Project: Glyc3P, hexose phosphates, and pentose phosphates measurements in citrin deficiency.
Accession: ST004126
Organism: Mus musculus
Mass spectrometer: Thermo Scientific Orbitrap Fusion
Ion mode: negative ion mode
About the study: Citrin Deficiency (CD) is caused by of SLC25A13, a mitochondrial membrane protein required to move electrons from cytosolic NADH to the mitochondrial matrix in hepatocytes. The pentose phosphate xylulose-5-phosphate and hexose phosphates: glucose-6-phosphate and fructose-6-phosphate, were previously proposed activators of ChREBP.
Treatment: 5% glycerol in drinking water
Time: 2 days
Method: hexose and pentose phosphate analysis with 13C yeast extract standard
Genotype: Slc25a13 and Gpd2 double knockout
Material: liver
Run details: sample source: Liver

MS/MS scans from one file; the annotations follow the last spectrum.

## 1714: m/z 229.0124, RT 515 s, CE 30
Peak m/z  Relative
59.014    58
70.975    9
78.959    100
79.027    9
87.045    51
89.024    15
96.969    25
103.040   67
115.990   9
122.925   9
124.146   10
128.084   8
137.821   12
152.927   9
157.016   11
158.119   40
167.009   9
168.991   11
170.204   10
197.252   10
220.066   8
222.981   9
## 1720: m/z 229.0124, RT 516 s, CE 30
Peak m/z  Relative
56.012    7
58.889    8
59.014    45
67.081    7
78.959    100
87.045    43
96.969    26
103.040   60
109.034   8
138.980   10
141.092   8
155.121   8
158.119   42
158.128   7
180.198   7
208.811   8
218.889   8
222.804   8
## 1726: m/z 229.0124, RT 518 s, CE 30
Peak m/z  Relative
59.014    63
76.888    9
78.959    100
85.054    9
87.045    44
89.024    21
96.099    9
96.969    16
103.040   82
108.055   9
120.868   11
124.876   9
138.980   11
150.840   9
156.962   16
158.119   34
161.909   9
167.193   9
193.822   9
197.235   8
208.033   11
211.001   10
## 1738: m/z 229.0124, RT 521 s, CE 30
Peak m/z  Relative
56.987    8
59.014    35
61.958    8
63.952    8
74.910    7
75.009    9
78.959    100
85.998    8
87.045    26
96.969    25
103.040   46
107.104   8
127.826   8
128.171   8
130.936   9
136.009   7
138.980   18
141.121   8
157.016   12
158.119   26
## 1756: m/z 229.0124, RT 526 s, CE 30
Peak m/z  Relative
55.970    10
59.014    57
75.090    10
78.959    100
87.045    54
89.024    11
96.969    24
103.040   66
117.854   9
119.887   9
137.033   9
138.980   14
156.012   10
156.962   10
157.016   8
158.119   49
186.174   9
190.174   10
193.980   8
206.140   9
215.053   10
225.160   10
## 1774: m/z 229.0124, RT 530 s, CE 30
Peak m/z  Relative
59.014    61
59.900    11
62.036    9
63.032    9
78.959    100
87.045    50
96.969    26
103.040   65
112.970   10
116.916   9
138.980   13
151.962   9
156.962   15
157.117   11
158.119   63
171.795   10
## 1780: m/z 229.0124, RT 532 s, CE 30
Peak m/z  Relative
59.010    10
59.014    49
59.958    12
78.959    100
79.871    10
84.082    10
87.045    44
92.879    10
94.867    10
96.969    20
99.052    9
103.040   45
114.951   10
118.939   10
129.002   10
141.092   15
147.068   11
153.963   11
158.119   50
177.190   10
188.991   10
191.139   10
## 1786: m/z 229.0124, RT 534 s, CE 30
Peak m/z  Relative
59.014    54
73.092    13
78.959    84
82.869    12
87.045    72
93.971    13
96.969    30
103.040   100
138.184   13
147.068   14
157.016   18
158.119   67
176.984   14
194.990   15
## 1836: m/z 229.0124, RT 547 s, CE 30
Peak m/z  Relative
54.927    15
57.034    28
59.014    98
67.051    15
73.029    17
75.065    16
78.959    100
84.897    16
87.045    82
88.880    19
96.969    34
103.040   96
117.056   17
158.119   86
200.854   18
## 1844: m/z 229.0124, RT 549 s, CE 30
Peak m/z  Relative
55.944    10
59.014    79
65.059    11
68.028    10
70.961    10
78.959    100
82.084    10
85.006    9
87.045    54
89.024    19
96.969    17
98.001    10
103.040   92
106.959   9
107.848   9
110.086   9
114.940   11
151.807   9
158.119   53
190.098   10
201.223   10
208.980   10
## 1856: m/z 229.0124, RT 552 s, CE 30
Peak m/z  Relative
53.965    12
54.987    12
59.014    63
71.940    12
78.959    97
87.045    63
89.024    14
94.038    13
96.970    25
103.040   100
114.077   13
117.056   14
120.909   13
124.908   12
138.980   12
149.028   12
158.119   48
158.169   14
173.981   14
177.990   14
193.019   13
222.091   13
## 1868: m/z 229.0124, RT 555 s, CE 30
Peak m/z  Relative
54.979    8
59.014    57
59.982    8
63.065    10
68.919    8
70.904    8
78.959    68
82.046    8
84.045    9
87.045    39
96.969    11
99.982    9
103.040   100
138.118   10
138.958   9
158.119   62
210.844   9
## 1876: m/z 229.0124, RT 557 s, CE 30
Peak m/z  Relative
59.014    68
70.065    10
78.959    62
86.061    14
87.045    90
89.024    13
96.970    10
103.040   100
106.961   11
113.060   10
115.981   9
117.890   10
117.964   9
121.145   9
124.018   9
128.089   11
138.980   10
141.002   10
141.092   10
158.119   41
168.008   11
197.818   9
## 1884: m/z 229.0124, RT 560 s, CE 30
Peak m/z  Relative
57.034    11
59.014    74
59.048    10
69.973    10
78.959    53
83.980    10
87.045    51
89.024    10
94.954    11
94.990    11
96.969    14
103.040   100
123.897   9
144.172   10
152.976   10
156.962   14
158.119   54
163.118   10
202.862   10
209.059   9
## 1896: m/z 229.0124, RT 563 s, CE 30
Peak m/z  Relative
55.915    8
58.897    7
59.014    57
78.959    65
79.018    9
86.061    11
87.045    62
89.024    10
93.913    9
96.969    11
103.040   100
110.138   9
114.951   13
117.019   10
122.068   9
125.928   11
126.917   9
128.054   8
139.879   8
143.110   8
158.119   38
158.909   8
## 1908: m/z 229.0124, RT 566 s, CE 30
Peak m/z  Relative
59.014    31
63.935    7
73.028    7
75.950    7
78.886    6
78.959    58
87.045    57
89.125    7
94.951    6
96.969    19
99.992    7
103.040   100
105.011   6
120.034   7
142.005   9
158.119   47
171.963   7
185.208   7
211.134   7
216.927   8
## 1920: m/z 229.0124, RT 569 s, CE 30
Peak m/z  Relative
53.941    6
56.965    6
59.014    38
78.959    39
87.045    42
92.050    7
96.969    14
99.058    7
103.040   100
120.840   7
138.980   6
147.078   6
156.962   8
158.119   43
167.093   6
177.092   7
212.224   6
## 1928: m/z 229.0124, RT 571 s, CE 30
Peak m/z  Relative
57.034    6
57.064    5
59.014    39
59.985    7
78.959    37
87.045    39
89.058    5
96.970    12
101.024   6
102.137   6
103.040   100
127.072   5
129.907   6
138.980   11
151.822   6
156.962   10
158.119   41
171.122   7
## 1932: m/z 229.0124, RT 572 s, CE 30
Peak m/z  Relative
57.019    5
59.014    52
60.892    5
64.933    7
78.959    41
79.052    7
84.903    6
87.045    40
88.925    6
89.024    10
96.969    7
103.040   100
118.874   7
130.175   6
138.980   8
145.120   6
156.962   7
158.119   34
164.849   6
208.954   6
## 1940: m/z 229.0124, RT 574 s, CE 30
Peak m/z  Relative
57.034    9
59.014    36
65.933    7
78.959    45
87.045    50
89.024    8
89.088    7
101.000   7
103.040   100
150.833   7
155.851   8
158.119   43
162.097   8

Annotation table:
1714 (229.0124): Composition C5H10O8P-; not identified further. Estimated probability 0.98.
Assigned peaks: 59.014 = C2H3O2- | 78.959 = O3P- | 87.045 = C4H7O2- | 89.024 = C3H5O3- | 96.969 = H2O4P- | 103.040 = C4H7O3- | 168.991 = C3H6O6P- loss of C2H4O2
1720 (229.0124): C5H10O8P-; most likely C5H11O8P as [M-H]-. No structure assigned. Estimated probability 0.96.
Chance of each structure for C5H11O8P [M-H]-: Ribose-5-phosphate, O=CC(O)C(O)C(O)COP(=O)(O)O: 26% | Ribose 5-phosphate, O=P(O)(O)OCC1OC(O)C(O)C1O: 10% | ribose 1-phosphate, O=P(O)(O)OC1OC(CO)C(O)C1O: 7% | beta-Arabinose 1-phosphate, O=P(O)(O)OC1OCC(O)C(O)C1O: 4% | something else: 53%
Assigned peaks: 59.014 = C2H3O2- | 78.959 = O3P- | 87.045 = C4H7O2- | 96.969 = H2O4P- | 103.040 = C4H7O3- | 138.980 = C2H4O5P- loss of C3H6O3
1726 (229.0124): C5H10O8P-; most likely C5H11O8P as [M-H]-. No structure assigned.
Chance of each structure for C5H11O8P [M-H]-: Ribose-5-phosphate, O=CC(O)C(O)C(O)COP(=O)(O)O: 25% | Ribose 5-phosphate, O=P(O)(O)OCC1OC(O)C(O)C1O: 10% | ribose 1-phosphate, O=P(O)(O)OC1OC(CO)C(O)C1O: 7% | beta-Arabinose 1-phosphate, O=P(O)(O)OC1OCC(O)C(O)C1O: 4% | something else: 54%
Assigned peaks: 59.014 = C2H3O2- | 78.959 = O3P- | 87.045 = C4H7O2- | 89.024 = C3H5O3- | 96.969 = H2O4P- | 103.040 = C4H7O3- | 138.980 = C2H4O5P- loss of C3H6O3 | 211.001 = C5H8O7P- loss of H2O
1738 (229.0124): C5H10O8P-; most likely C5H11O8P as [M-H]-. No structure assigned. Estimated probability 0.94.
Chance of each structure for C5H11O8P [M-H]-: Ribose-5-phosphate, O=CC(O)C(O)C(O)COP(=O)(O)O: 25% | Ribose 5-phosphate, O=P(O)(O)OCC1OC(O)C(O)C1O: 10% | ribose 1-phosphate, O=P(O)(O)OC1OC(CO)C(O)C1O: 7% | beta-Arabinose 1-phosphate, O=P(O)(O)OC1OCC(O)C(O)C1O: 4% | something else: 54%
Assigned peaks: 59.014 = C2H3O2- | 75.009 = C2H3O3- | 78.959 = O3P- | 87.045 = C4H7O2- | 96.969 = H2O4P- | 103.040 = C4H7O3- | 138.980 = C2H4O5P- loss of C3H6O3
1756 (229.0124): C5H10O8P-; most likely C5H11O8P as [M-H]-. No structure assigned.
Chance of each structure for C5H11O8P [M-H]-: Ribose-5-phosphate, O=CC(O)C(O)C(O)COP(=O)(O)O: 25% | Ribose 5-phosphate, O=P(O)(O)OCC1OC(O)C(O)C1O: 10% | ribose 1-phosphate, O=P(O)(O)OC1OC(CO)C(O)C1O: 7% | beta-Arabinose 1-phosphate, O=P(O)(O)OC1OCC(O)C(O)C1O: 4% | something else: 54%
Assigned peaks: 59.014 = C2H3O2- | 78.959 = O3P- | 87.045 = C4H7O2- | 89.024 = C3H5O3- | 96.969 = H2O4P- | 103.040 = C4H7O3- | 138.980 = C2H4O5P- loss of C3H6O3
1774 (229.0124): C5H10O8P-; most likely C5H11O8P as [M-H]-. No structure assigned.
Chance of each structure for C5H11O8P [M-H]-: Ribose-5-phosphate, O=CC(O)C(O)C(O)COP(=O)(O)O: 26% | Ribose 5-phosphate, O=P(O)(O)OCC1OC(O)C(O)C1O: 10% | ribose 1-phosphate, O=P(O)(O)OC1OC(CO)C(O)C1O: 7% | beta-Arabinose 1-phosphate, O=P(O)(O)OC1OCC(O)C(O)C1O: 4% | something else: 53%
Assigned peaks: 59.014 = C2H3O2- | 78.959 = O3P- | 87.045 = C4H7O2- | 96.969 = H2O4P- | 103.040 = C4H7O3- | 138.980 = C2H4O5P- loss of C3H6O3
1780 (229.0124): C5H10O8P-; most likely C5H11O8P as [M-H]-. No structure assigned. Estimated probability 0.98.
Chance of each structure for C5H11O8P [M-H]-: ribose 1-phosphate, O=P(O)(O)OC1OC(CO)C(O)C1O: 10% | O=P(O)(O)OCC1(O)OCC(O)C1O: 5% | phosphono (2R,4S)-2,4,5-trihydroxypentanoate, O=C(OP(=O)(O)O)C(O)CC(O)CO: 5% | Ribulose 5-phosphate, O=C(CO)C(O)C(O)COP(=O)(O)O: 3% | something else: 77%
Assigned peaks: 59.014 = C2H3O2- | 78.959 = O3P- | 87.045 = C4H7O2- | 96.969 = H2O4P- | 103.040 = C4H7O3-
1786 (229.0124): C5H10O8P-; most likely C5H11O8P as [M-H]-. No structure assigned. Estimated probability 0.96.
Chance of each structure for C5H11O8P [M-H]-: Ribose-5-phosphate, O=CC(O)C(O)C(O)COP(=O)(O)O: 26% | Ribose 5-phosphate, O=P(O)(O)OCC1OC(O)C(O)C1O: 10% | ribose 1-phosphate, O=P(O)(O)OC1OC(CO)C(O)C1O: 7% | beta-Arabinose 1-phosphate, O=P(O)(O)OC1OCC(O)C(O)C1O: 4% | something else: 53%
Assigned peaks: 59.014 = C2H3O2- | 78.959 = O3P- | 87.045 = C4H7O2- | 96.969 = H2O4P- | 103.040 = C4H7O3-
1836 (229.0124): C5H10O8P-; most likely C5H11O8P as [M-H]-. No structure assigned. Estimated probability 0.95.
Chance of each structure for C5H11O8P [M-H]-: Ribose-5-phosphate, O=CC(O)C(O)C(O)COP(=O)(O)O: 26% | Ribose 5-phosphate, O=P(O)(O)OCC1OC(O)C(O)C1O: 10% | ribose 1-phosphate, O=P(O)(O)OC1OC(CO)C(O)C1O: 7% | beta-Arabinose 1-phosphate, O=P(O)(O)OC1OCC(O)C(O)C1O: 4% | something else: 53%
Assigned peaks: 57.034 = C3H5O- | 59.014 = C2H3O2- | 73.029 = C3H5O2- | 78.959 = O3P- | 87.045 = C4H7O2- | 96.969 = H2O4P- | 103.040 = C4H7O3- | 117.056 = C5H9O3-
1844 (229.0124): C5H10O8P-; most likely C5H11O8P as [M-H]-. No structure assigned. Estimated probability 0.94.
Chance of each structure for C5H11O8P [M-H]-: Ribose-5-phosphate, O=CC(O)C(O)C(O)COP(=O)(O)O: 25% | Ribose 5-phosphate, O=P(O)(O)OCC1OC(O)C(O)C1O: 10% | ribose 1-phosphate, O=P(O)(O)OC1OC(CO)C(O)C1O: 7% | beta-Arabinose 1-phosphate, O=P(O)(O)OC1OCC(O)C(O)C1O: 4% | something else: 54%
Assigned peaks: 59.014 = C2H3O2- | 78.959 = O3P- | 85.006 = H6O3P- | 87.045 = C4H7O2- | 89.024 = C3H5O3- | 96.969 = H2O4P- | 103.040 = C4H7O3-
1856 (229.0124): C5H10O8P-; most likely C5H11O8P as [M-H]-. No structure assigned.
Chance of each structure for C5H11O8P [M-H]-: Ribose-5-phosphate, O=CC(O)C(O)C(O)COP(=O)(O)O: 25% | Ribose 5-phosphate, O=P(O)(O)OCC1OC(O)C(O)C1O: 10% | ribose 1-phosphate, O=P(O)(O)OC1OC(CO)C(O)C1O: 7% | beta-Arabinose 1-phosphate, O=P(O)(O)OC1OCC(O)C(O)C1O: 4% | something else: 54%
Assigned peaks: 59.014 = C2H3O2- | 78.959 = O3P- | 87.045 = C4H7O2- | 89.024 = C3H5O3- | 96.970 = H2O4P- | 103.040 = C4H7O3- | 117.056 = C5H9O3- | 138.980 = C2H4O5P- loss of C3H6O3
1868 (229.0124): C5H10O8P-; most likely C5H11O8P as [M-H]-. No structure assigned. Estimated probability 0.96.
Chance of each structure for C5H11O8P [M-H]-: Ribose-5-phosphate, O=CC(O)C(O)C(O)COP(=O)(O)O: 26% | Ribose 5-phosphate, O=P(O)(O)OCC1OC(O)C(O)C1O: 10% | ribose 1-phosphate, O=P(O)(O)OC1OC(CO)C(O)C1O: 7% | beta-Arabinose 1-phosphate, O=P(O)(O)OC1OCC(O)C(O)C1O: 4% | something else: 53%
Assigned peaks: 59.014 = C2H3O2- | 78.959 = O3P- | 87.045 = C4H7O2- | 96.969 = H2O4P- | 103.040 = C4H7O3-
1876 (229.0124): C5H10O8P-; most likely C5H11O8P as [M-H]-. No structure assigned. Estimated probability 0.93.
Chance of each structure for C5H11O8P [M-H]-: Ribose-5-phosphate, O=CC(O)C(O)C(O)COP(=O)(O)O: 25% | Ribose 5-phosphate, O=P(O)(O)OCC1OC(O)C(O)C1O: 10% | ribose 1-phosphate, O=P(O)(O)OC1OC(CO)C(O)C1O: 7% | beta-Arabinose 1-phosphate, O=P(O)(O)OC1OCC(O)C(O)C1O: 4% | something else: 54%
Assigned peaks: 59.014 = C2H3O2- | 78.959 = O3P- | 87.045 = C4H7O2- | 89.024 = C3H5O3- | 96.970 = H2O4P- | 103.040 = C4H7O3- | 138.980 = C2H4O5P- loss of C3H6O3
1884 (229.0124): C5H10O8P-; most likely C5H11O8P as [M-H]-. No structure assigned.
Chance of each structure for C5H11O8P [M-H]-: Ribose-5-phosphate, O=CC(O)C(O)C(O)COP(=O)(O)O: 25% | Ribose 5-phosphate, O=P(O)(O)OCC1OC(O)C(O)C1O: 10% | ribose 1-phosphate, O=P(O)(O)OC1OC(CO)C(O)C1O: 7% | beta-Arabinose 1-phosphate, O=P(O)(O)OC1OCC(O)C(O)C1O: 4% | something else: 54%
Assigned peaks: 57.034 = C3H5O- | 59.014 = C2H3O2- | 78.959 = O3P- | 87.045 = C4H7O2- | 89.024 = C3H5O3- | 94.954 = O4P- | 94.990 = CH4O3P- | 96.969 = H2O4P- | 103.040 = C4H7O3-
1896 (229.0124): C5H10O8P-; most likely C5H11O8P as [M-H]-. No structure assigned.
Chance of each structure for C5H11O8P [M-H]-: Ribose-5-phosphate, O=CC(O)C(O)C(O)COP(=O)(O)O: 25% | Ribose 5-phosphate, O=P(O)(O)OCC1OC(O)C(O)C1O: 10% | ribose 1-phosphate, O=P(O)(O)OC1OC(CO)C(O)C1O: 7% | beta-Arabinose 1-phosphate, O=P(O)(O)OC1OCC(O)C(O)C1O: 4% | something else: 54%
Assigned peaks: 59.014 = C2H3O2- | 78.959 = O3P- | 79.018 = C5H3O- | 87.045 = C4H7O2- | 89.024 = C3H5O3- | 96.969 = H2O4P- | 103.040 = C4H7O3- | 117.019 = C4H5O4-
1908 (229.0124): C5H10O8P-; most likely C5H11O8P as [M-H]-. No structure assigned.
Chance of each structure for C5H11O8P [M-H]-: Ribose-5-phosphate, O=CC(O)C(O)C(O)COP(=O)(O)O: 26% | Ribose 5-phosphate, O=P(O)(O)OCC1OC(O)C(O)C1O: 10% | ribose 1-phosphate, O=P(O)(O)OC1OC(CO)C(O)C1O: 7% | beta-Arabinose 1-phosphate, O=P(O)(O)OC1OCC(O)C(O)C1O: 4% | something else: 53%
Assigned peaks: 59.014 = C2H3O2- | 78.959 = O3P- | 87.045 = C4H7O2- | 96.969 = H2O4P- | 103.040 = C4H7O3-
1920 (229.0124): C5H10O8P-; most likely C5H11O8P as [M-H]-. No structure assigned.
Chance of each structure for C5H11O8P [M-H]-: Ribose-5-phosphate, O=CC(O)C(O)C(O)COP(=O)(O)O: 26% | Ribose 5-phosphate, O=P(O)(O)OCC1OC(O)C(O)C1O: 10% | ribose 1-phosphate, O=P(O)(O)OC1OC(CO)C(O)C1O: 7% | beta-Arabinose 1-phosphate, O=P(O)(O)OC1OCC(O)C(O)C1O: 4% | something else: 53%
Assigned peaks: 59.014 = C2H3O2- | 78.959 = O3P- | 87.045 = C4H7O2- | 96.969 = H2O4P- | 103.040 = C4H7O3- | 138.980 = C2H4O5P- loss of C3H6O3
1928 (229.0124): C5H10O8P-; most likely C5H11O8P as [M-H]-. No structure assigned. Estimated probability 0.95.
Chance of each structure for C5H11O8P [M-H]-: Ribose-5-phosphate, O=CC(O)C(O)C(O)COP(=O)(O)O: 26% | Ribose 5-phosphate, O=P(O)(O)OCC1OC(O)C(O)C1O: 10% | ribose 1-phosphate, O=P(O)(O)OC1OC(CO)C(O)C1O: 7% | beta-Arabinose 1-phosphate, O=P(O)(O)OC1OCC(O)C(O)C1O: 4% | something else: 53%
Assigned peaks: 57.034 = C3H5O- | 59.014 = C2H3O2- | 78.959 = O3P- | 87.045 = C4H7O2- | 96.970 = H2O4P- | 101.024 = C4H5O3- | 103.040 = C4H7O3- | 138.980 = C2H4O5P- loss of C3H6O3
1932 (229.0124): C5H10O8P-; most likely C5H11O8P as [M-H]-. No structure assigned.
Chance of each structure for C5H11O8P [M-H]-: Ribose-5-phosphate, O=CC(O)C(O)C(O)COP(=O)(O)O: 25% | Ribose 5-phosphate, O=P(O)(O)OCC1OC(O)C(O)C1O: 10% | ribose 1-phosphate, O=P(O)(O)OC1OC(CO)C(O)C1O: 7% | beta-Arabinose 1-phosphate, O=P(O)(O)OC1OCC(O)C(O)C1O: 4% | something else: 54%
Assigned peaks: 59.014 = C2H3O2- | 78.959 = O3P- | 87.045 = C4H7O2- | 89.024 = C3H5O3- | 96.969 = H2O4P- | 103.040 = C4H7O3- | 138.980 = C2H4O5P- loss of C3H6O3
1940 (229.0124): C5H10O8P-; most likely C5H11O8P as [M-H]-. No structure assigned.
Chance of each structure for C5H11O8P [M-H]-: Ribose-5-phosphate, O=CC(O)C(O)C(O)COP(=O)(O)O: 26% | Ribose 5-phosphate, O=P(O)(O)OCC1OC(O)C(O)C1O: 10% | ribose 1-phosphate, O=P(O)(O)OC1OC(CO)C(O)C1O: 7% | beta-Arabinose 1-phosphate, O=P(O)(O)OC1OCC(O)C(O)C1O: 4% | something else: 53%
Assigned peaks: 57.034 = C3H5O- | 59.014 = C2H3O2- | 78.959 = O3P- | 87.045 = C4H7O2- | 89.024 = C3H5O3- | 101.000 = H6O4P- | 103.040 = C4H7O3-
